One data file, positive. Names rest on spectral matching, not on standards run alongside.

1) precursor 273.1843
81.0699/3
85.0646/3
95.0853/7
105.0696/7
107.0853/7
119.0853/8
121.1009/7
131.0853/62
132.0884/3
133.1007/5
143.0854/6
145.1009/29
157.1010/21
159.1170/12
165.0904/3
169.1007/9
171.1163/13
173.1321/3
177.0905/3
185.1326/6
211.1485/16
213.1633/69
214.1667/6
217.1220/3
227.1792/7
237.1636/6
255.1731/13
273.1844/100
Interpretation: Composition C18H25O2+; not identified further. (p = 1.00). Eluted at 3.7 min.
Peaks: 273.1844 = C18H25O2+ precursor; 255.1731 = C18H23O+; 237.1636 = C18H21+; 227.1792 = C17H23+; 217.1220 = C14H17O2+; 213.1633 = C16H21+; 211.1485 = C16H19+; 185.1326 = C14H17+; 177.0905 = C11H13O2+; 173.1321 = C13H17+; 171.1163 = C13H15+; 169.1007 = C13H13+; 159.1170 = C12H15+; 157.1010 = C12H13+; 145.1009 = C11H13+; 143.0854 = C11H11+; 133.1007 = C10H13+; 131.0853 = C10H11+; 121.1009 = C9H13+; 119.0853 = C9H11+; 107.0853 = C8H11+; 105.0696 = C8H9+; 95.0853 = C7H11+; 85.0646 = C5H9O+; 81.0699 = C6H9+

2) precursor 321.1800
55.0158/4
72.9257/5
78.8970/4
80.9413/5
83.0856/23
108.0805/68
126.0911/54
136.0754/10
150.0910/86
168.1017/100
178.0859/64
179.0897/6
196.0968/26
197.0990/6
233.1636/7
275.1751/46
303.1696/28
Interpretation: Ion C17H25N2O4+, likely [M+H]+ of C17H24N2O4; structure open. (p = 0.91). Eluted at 3.7 min.
Peaks: 303.1696 = C17H23N2O3+; 275.1751 = C16H23N2O2+; 233.1636 = C14H21N2O+; 196.0968 = C10H14NO3+; 178.0859 = C10H12NO2+; 168.1017 = C9H14NO2+; 150.0910 = C9H12NO+; 136.0754 = C8H10NO+; 126.0911 = C7H12NO+; 108.0805 = C7H10N+; 83.0856 = C6H11+

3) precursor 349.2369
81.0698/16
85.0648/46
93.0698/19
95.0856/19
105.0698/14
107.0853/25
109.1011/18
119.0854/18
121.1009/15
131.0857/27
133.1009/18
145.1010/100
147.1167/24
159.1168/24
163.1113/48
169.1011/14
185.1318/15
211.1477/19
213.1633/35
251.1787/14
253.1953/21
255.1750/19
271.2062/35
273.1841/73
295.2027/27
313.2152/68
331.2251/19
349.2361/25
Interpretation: Ion C21H33O4+, likely [M+H]+ of C21H32O4; structure open. (p = 0.94). Eluted at 3.7 min.
Peaks: 349.2361 = C21H33O4+ precursor; 331.2251 = C21H31O3+; 313.2152 = C21H29O2+; 273.1841 = C18H25O2+; 253.1953 = C19H25+; 251.1787 = C19H23+; 213.1633 = C16H21+; 185.1318 = C14H17+; 169.1011 = C13H13+; 163.1113 = C11H15O+; 159.1168 = C12H15+; 147.1167 = C11H15+; 145.1010 = C11H13+; 133.1009 = C10H13+; 131.0857 = C10H11+; 121.1009 = C9H13+; 119.0854 = C9H11+; 109.1011 = C8H13+; 107.0853 = C8H11+; 105.0698 = C8H9+; 95.0856 = C7H11+; 93.0698 = C7H9+; 85.0648 = C5H9O+; 81.0698 = C6H9+
Chance of each structure for C21H32O4 [M+H]+: CC(=O)C1CCC2(O)C1(C)CCC1C34CCC(O)CC3CCC12OC4, p=0.06; CC(=O)C1(O)CCC2C3CCC4CC(O)CCC4(C)C3C(=O)CC21C, p=0.05; Alfadolone, CC12CC(=O)C3C(CCC4CC(O)CCC43C)C1CCC2C(=O)CO, p=0.04; CC(=O)C1CCC2C3CCC4CC(O)C(O)CC4(C)C3C(=O)CC12C, p=0.03; something else, p=0.82

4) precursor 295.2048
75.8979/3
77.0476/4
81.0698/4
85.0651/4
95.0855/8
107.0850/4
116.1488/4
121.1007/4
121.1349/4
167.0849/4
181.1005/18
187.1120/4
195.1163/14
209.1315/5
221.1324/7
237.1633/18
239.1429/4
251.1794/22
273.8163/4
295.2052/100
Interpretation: Composition C21H27O+; not identified further. (p = 0.99). Eluted at 3.7 min.
Peaks: 295.2052 = C21H27O+ precursor; 251.1794 = C19H23+; 239.1429 = C17H19O+; 237.1633 = C18H21+; 221.1324 = C17H17+; 209.1315 = C16H17+; 195.1163 = C15H15+; 187.1120 = C13H15O+; 181.1005 = C14H13+; 167.0849 = C13H11+; 121.1007 = C9H13+; 107.0850 = C8H11+; 95.0855 = C7H11+; 85.0651 = C5H9O+; 81.0698 = C6H9+

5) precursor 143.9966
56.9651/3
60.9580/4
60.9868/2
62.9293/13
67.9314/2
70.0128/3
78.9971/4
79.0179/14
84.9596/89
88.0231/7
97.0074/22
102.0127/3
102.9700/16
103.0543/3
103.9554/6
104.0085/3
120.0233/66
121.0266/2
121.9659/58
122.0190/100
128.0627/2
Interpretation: Unassigned. Eluted at 3.7 min.

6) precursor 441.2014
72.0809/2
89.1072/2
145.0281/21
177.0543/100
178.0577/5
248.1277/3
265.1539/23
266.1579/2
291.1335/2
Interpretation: C24H28N2O6, seen as [M+H]+. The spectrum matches Diferuloyl putrescine, COc1cc(C=CC(=O)NCCCCNC(=O)C=Cc2ccc(O)c(OC)c2)ccc1O (MSI level 2). Class: Benzenoids / Phenols. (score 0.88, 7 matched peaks). Eluted at 3.8 min.
Peaks: 291.1335 = C15H19N2O4+ from *C(=O)NCCCCNC(=O)C=Cc1ccc(O)c(OC)c1; 265.1539 = C14H21N2O3+ from *NCCCCNC(=O)C=Cc1ccc(O)c(OC)c1; 248.1277 = C14H18NO3+ from *CCCCNC(=O)C=Cc1ccc(O)c(OC)c1; 177.0543 = C10H9O3+ feruloyl acylium; 145.0281 = C9H5O2+

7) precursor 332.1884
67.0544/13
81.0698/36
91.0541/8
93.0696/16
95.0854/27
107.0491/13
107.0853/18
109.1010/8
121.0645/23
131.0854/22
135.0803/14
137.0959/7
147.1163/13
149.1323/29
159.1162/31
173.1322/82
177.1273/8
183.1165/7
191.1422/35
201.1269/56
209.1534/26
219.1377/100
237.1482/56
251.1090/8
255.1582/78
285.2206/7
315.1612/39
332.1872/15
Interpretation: Composition C16H30NO4S+; not identified further. (p = 0.90). Eluted at 3.8 min.
Peaks: 332.1872 = C16H30NO4S+ precursor; 315.1612 = C16H27O4S+; 255.1582 = C14H23O4+; 251.1090 = C14H19O2S+; 237.1482 = C14H21O3+; 219.1377 = C14H19O2+; 209.1534 = C13H21O2+; 201.1269 = C14H17O+; 191.1422 = C13H19O+; 183.1165 = C14H15+; 177.1273 = C12H17O+; 173.1322 = C13H17+; 159.1162 = C12H15+; 149.1323 = C11H17+; 147.1163 = C11H15+; 137.0959 = C9H13O+; 135.0803 = C9H11O+; 131.0854 = C10H11+; 121.0645 = C8H9O+; 109.1010 = C8H13+; 107.0853 = C8H11+; 107.0491 = C7H7O+; 95.0854 = C7H11+; 93.0696 = C7H9+; 91.0541 = C7H7+; 81.0698 = C6H9+; 67.0544 = C5H7+

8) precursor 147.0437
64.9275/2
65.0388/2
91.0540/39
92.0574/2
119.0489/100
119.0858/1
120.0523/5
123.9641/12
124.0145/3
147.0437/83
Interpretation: Composition C9H7O2+; not identified further. (p = 1.00). Eluted at 3.8 min.
Peaks: 147.0437 = C9H7O2+ precursor; 119.0489 = C8H7O+; 91.0540 = C7H7+

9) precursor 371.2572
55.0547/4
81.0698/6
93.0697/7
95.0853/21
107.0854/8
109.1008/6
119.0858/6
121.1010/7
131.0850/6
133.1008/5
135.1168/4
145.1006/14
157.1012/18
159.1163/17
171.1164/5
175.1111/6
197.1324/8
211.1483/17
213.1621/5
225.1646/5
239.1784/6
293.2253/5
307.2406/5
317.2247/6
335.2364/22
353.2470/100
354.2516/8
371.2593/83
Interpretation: Composition C24H35O3+; not identified further. Class: Steroids and steroid derivatives. (p = 1.00). Eluted at 3.9 min.
Peaks: 371.2593 = C24H35O3+ precursor; 353.2470 = C24H33O2+; 335.2364 = C24H31O+; 317.2247 = C24H29+; 307.2406 = C23H31+; 293.2253 = C22H29+; 239.1784 = C18H23+; 211.1483 = C16H19+; 197.1324 = C15H17+; 175.1111 = C12H15O+; 171.1164 = C13H15+; 159.1163 = C12H15+; 157.1012 = C12H13+; 145.1006 = C11H13+; 135.1168 = C10H15+; 133.1008 = C10H13+; 131.0850 = C10H11+; 121.1010 = C9H13+; 119.0858 = C9H11+; 109.1008 = C8H13+; 107.0854 = C8H11+; 95.0853 = C7H11+; 93.0697 = C7H9+; 81.0698 = C6H9+; 55.0547 = C4H7+

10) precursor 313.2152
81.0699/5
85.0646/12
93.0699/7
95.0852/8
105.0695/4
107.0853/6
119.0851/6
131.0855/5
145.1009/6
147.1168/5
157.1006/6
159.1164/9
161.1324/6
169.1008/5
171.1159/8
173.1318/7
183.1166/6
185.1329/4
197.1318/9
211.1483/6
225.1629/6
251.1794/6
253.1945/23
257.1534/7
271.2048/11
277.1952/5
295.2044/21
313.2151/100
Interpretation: Composition C21H29O2+; not identified further. (p = 1.00). Eluted at 4.1 min.
Peaks: 313.2151 = C21H29O2+ precursor; 295.2044 = C21H27O+; 277.1952 = C21H25+; 271.2048 = C19H27O+; 257.1534 = C17H21O2+; 253.1945 = C19H25+; 251.1794 = C19H23+; 225.1629 = C17H21+; 211.1483 = C16H19+; 197.1318 = C15H17+; 185.1329 = C14H17+; 183.1166 = C14H15+; 173.1318 = C13H17+; 171.1159 = C13H15+; 169.1008 = C13H13+; 161.1324 = C12H17+; 159.1164 = C12H15+; 157.1006 = C12H13+; 147.1168 = C11H15+; 145.1009 = C11H13+; 131.0855 = C10H11+; 119.0851 = C9H11+; 107.0853 = C8H11+; 105.0695 = C8H9+; 95.0852 = C7H11+; 93.0699 = C7H9+; 85.0646 = C5H9O+; 81.0699 = C6H9+

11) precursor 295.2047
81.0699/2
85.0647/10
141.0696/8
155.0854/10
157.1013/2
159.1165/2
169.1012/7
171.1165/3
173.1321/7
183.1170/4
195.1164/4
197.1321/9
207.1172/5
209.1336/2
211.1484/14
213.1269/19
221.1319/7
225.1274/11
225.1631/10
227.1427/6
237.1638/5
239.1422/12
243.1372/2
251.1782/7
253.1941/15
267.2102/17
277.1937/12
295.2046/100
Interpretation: Composition C21H27O+; not identified further. (p = 0.92). Eluted at 4.1 min.
Peaks: 295.2046 = C21H27O+ precursor; 277.1937 = C21H25+; 267.2102 = C20H27+; 253.1941 = C19H25+; 251.1782 = C19H23+; 239.1422 = C17H19O+; 237.1638 = C18H21+; 227.1427 = C16H19O+; 225.1631 = C17H21+; 225.1274 = C16H17O+; 221.1319 = C17H17+; 213.1269 = C15H17O+; 211.1484 = C16H19+; 207.1172 = C16H15+; 197.1321 = C15H17+; 195.1164 = C15H15+; 183.1170 = C14H15+; 173.1321 = C13H17+; 171.1165 = C13H15+; 169.1012 = C13H13+; 159.1165 = C12H15+; 157.1013 = C12H13+; 155.0854 = C12H11+; 141.0696 = C11H9+; 85.0647 = C5H9O+; 81.0699 = C6H9+

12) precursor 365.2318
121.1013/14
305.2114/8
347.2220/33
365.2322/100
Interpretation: Composition C21H33O5+; not identified further. (p = 0.96). Eluted at 4.1 min.
Peaks: 365.2322 = C21H33O5+ precursor; 347.2220 = C21H31O4+; 305.2114 = C19H29O3+; 121.1013 = C9H13+
Chance of each structure for C21H32O5 [M+H]+: CC12CCC(O)CC1CC(=O)OC1C2CCC2(C)C1CCC21OCCO1, p=0.07; 1-(3-heptanoyl-2,4,6-trihydroxy-5-methylphenyl)heptan-1-one, CCCCCCC(=O)c1c(O)c(C)c(O)c(C(=O)CCCCCC)c1O, p=0.04; something else, p=0.89

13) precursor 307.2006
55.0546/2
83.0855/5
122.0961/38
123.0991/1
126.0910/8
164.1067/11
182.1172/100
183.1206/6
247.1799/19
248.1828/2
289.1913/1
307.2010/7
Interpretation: Tentative composition C17H27N2O3+. (p = 0.51). Eluted at 4.1 min.
Peaks: 307.2010 = C17H27N2O3+ precursor; 247.1799 = C15H23N2O+; 182.1172 = C10H16NO2+; 164.1067 = C10H14NO+; 126.0910 = C7H12NO+; 122.0961 = C8H12N+; 83.0855 = C6H11+

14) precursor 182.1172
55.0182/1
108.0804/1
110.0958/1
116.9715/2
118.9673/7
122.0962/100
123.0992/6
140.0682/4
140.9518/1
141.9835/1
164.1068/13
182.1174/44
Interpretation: Composition C10H16NO2+; not identified further. (p = 1.00). Eluted at 4.1 min.
Peaks: 182.1174 = C10H16NO2+ precursor; 164.1068 = C10H14NO+; 122.0962 = C8H12N+

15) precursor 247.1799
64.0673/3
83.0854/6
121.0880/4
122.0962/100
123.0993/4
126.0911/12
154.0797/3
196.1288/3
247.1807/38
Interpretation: Composition C15H23N2O+; not identified further. (p = 0.98). Eluted at 4.1 min.
Peaks: 247.1807 = C15H23N2O+ precursor; 126.0911 = C7H12NO+; 122.0962 = C8H12N+; 83.0854 = C6H11+

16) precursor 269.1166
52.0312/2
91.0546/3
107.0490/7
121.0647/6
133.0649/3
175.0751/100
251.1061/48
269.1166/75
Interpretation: Composition C17H17O3+; not identified further. (p = 1.00). Eluted at 4.1 min.
Peaks: 269.1166 = C17H17O3+ precursor; 251.1061 = C17H15O2+; 175.0751 = C11H11O2+; 121.0647 = C8H9O+; 107.0490 = C7H7O+

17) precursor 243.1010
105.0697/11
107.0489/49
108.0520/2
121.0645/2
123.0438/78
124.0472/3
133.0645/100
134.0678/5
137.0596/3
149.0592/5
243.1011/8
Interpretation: Equol, C15H14O3, [M+H]+, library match (level 2). SMILES Oc1ccc(C2COc3cc(O)ccc3C2)cc1. Compound class: Phenylpropanoids and polyketides > Isoflavonoids. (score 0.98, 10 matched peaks). Eluted at 4.2 min.
Peaks: 243.1011 = C15H15O3+ precursor; 149.0592 = C9H9O2+ from *C1COc2cc(O)ccc2C1; 137.0596 = C8H9O2+; 133.0645 = C9H9O+; 123.0438 = C7H7O2+; 121.0645 = C8H9O+; 107.0489 = C7H7O+ hydroxybenzyl; 105.0697 = C8H9+

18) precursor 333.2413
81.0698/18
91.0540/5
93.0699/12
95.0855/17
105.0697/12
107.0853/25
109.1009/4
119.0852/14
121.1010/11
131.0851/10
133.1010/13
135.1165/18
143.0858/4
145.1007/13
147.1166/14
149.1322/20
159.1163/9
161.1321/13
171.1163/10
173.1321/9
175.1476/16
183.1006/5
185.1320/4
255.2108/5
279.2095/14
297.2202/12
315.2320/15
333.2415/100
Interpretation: Ion C21H33O3+, likely [M+H]+ of C21H32O3; structure open. Class: Steroids and steroid derivatives. (p = 0.93). Eluted at 4.2 min.
Peaks: 333.2415 = C21H33O3+ precursor; 315.2320 = C21H31O2+; 297.2202 = C21H29O+; 279.2095 = C21H27+; 255.2108 = C19H27+; 185.1320 = C14H17+; 183.1006 = C10H15O3+; 175.1476 = C13H19+; 173.1321 = C13H17+; 171.1163 = C13H15+; 161.1321 = C12H17+; 159.1163 = C12H15+; 149.1322 = C11H17+; 147.1166 = C11H15+; 145.1007 = C11H13+; 143.0858 = C11H11+; 135.1165 = C10H15+; 133.1010 = C10H13+; 131.0851 = C10H11+; 121.1010 = C9H13+; 119.0852 = C9H11+; 109.1009 = C8H13+; 107.0853 = C8H11+; 105.0697 = C8H9+; 95.0855 = C7H11+; 93.0699 = C7H9+; 91.0540 = C7H7+; 81.0698 = C6H9+
Chance of each structure for C21H32O3 [M+H]+: CC12CCC(O)CC1CCC1C2CCC2(C)C(=CC=O)CCC12O, p=0.09; CC12CCC3C(CCC4CC(O)CCC43C)C1CC=C2C(=O)CO (in silico), p=0.07; CC(=O)C1=CC(O)C2C3CCC4CC(O)CCC4(C)C3CCC12C, p=0.06; Alfaxalone, CC(=O)C1CCC2C3CCC4CC(O)CCC4(C)C3C(=O)CC12C, p=0.06; CC(=O)C12OC1CC1C3CCC4CC(O)CCC4(C)C3CCC12C, p=0.03; something else, p=0.69

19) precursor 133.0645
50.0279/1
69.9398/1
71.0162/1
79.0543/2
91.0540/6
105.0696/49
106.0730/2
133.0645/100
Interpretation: Composition C9H9O+; not identified further. (p = 1.00). Eluted at 4.2 min.
Peaks: 133.0645 = C9H9O+ precursor; 105.0696 = C8H9+; 91.0540 = C7H7+; 79.0543 = C6H7+

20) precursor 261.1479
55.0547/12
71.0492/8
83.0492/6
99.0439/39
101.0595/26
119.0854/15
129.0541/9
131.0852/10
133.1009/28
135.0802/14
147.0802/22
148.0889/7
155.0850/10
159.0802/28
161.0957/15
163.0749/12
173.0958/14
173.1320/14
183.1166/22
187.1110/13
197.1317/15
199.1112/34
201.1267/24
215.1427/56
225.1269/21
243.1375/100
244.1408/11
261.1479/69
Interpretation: Ion C16H21O3+, likely [M+H]+ of C16H20O3; structure open. (p = 0.81). Eluted at 4.3 min.
Peaks: 261.1479 = C16H21O3+ precursor; 243.1375 = C16H19O2+; 225.1269 = C16H17O+; 215.1427 = C15H19O+; 201.1267 = C14H17O+; 199.1112 = C14H15O+; 197.1317 = C15H17+; 187.1110 = C13H15O+; 183.1166 = C14H15+; 173.1320 = C13H17+; 173.0958 = C12H13O+; 163.0749 = C10H11O2+; 161.0957 = C11H13O+; 159.0802 = C11H11O+; 155.0850 = C12H11+; 147.0802 = C10H11O+; 135.0802 = C9H11O+; 133.1009 = C10H13+; 131.0852 = C10H11+; 129.0541 = C6H9O3+; 119.0854 = C9H11+; 101.0595 = C5H9O2+; 99.0439 = C5H7O2+; 83.0492 = C5H7O+; 71.0492 = C4H7O+; 55.0547 = C4H7+
Chance of each structure: CC(O)C=CC1C=CC(=O)C1=CCCCCCC(=O)O as [M+H-H2O]+, p=0.07; CC=CCC1C=CC(=O)C1=CCC1CCCC(=O)O1 as [M+H]+, p=0.05; something else, p=0.88

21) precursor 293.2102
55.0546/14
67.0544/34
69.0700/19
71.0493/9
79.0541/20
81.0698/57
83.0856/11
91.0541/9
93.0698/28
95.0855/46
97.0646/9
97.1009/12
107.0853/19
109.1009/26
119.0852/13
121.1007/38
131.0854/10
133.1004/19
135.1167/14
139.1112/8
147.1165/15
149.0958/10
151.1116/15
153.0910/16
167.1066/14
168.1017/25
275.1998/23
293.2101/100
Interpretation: Composition C18H29O3+; not identified further. Class: Fatty Acyls. (p = 1.00). Eluted at 4.3 min.
Peaks: 293.2101 = C18H29O3+ precursor; 275.1998 = C18H27O2+; 167.1066 = C10H15O2+; 153.0910 = C9H13O2+; 151.1116 = C10H15O+; 149.0958 = C10H13O+; 147.1165 = C11H15+; 139.1112 = C9H15O+; 135.1167 = C10H15+; 133.1004 = C10H13+; 131.0854 = C10H11+; 121.1007 = C9H13+; 119.0852 = C9H11+; 109.1009 = C8H13+; 107.0853 = C8H11+; 97.1009 = C7H13+; 97.0646 = C6H9O+; 95.0855 = C7H11+; 93.0698 = C7H9+; 91.0541 = C7H7+; 83.0856 = C6H11+; 81.0698 = C6H9+; 79.0541 = C6H7+; 71.0493 = C4H7O+; 69.0700 = C5H9+; 67.0544 = C5H7+; 55.0546 = C4H7+

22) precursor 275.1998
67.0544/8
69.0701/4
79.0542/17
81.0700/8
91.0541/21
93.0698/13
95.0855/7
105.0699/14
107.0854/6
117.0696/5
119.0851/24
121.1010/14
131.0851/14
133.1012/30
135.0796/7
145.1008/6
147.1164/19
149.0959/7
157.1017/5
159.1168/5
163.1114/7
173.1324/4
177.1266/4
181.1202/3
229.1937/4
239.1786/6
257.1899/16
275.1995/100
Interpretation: Composition C18H27O2+; not identified further. Class: Fatty Acyls. (p = 1.00) Possibly an in-source product of scan 21. Eluted at 4.3 min.
Peaks: 275.1995 = C18H27O2+ precursor; 257.1899 = C18H25O+; 239.1786 = C18H23+; 229.1937 = C17H25+; 177.1266 = C12H17O+; 173.1324 = C13H17+; 163.1114 = C11H15O+; 159.1168 = C12H15+; 157.1017 = C12H13+; 149.0959 = C10H13O+; 147.1164 = C11H15+; 145.1008 = C11H13+; 135.0796 = C9H11O+; 133.1012 = C10H13+; 131.0851 = C10H11+; 121.1010 = C9H13+; 119.0851 = C9H11+; 117.0696 = C9H9+; 107.0854 = C8H11+; 105.0699 = C8H9+; 95.0855 = C7H11+; 93.0698 = C7H9+; 91.0541 = C7H7+; 81.0700 = C6H9+; 79.0542 = C6H7+; 69.0701 = C5H9+; 67.0544 = C5H7+

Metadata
Organism: Rattus norvegicus
MS platform: Q Exactive
Material: cecum
Method: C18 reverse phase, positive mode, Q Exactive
Extract: 50% MeOH
Setting: site MI
Project: CMI - SEED - Cecum Metabolomics
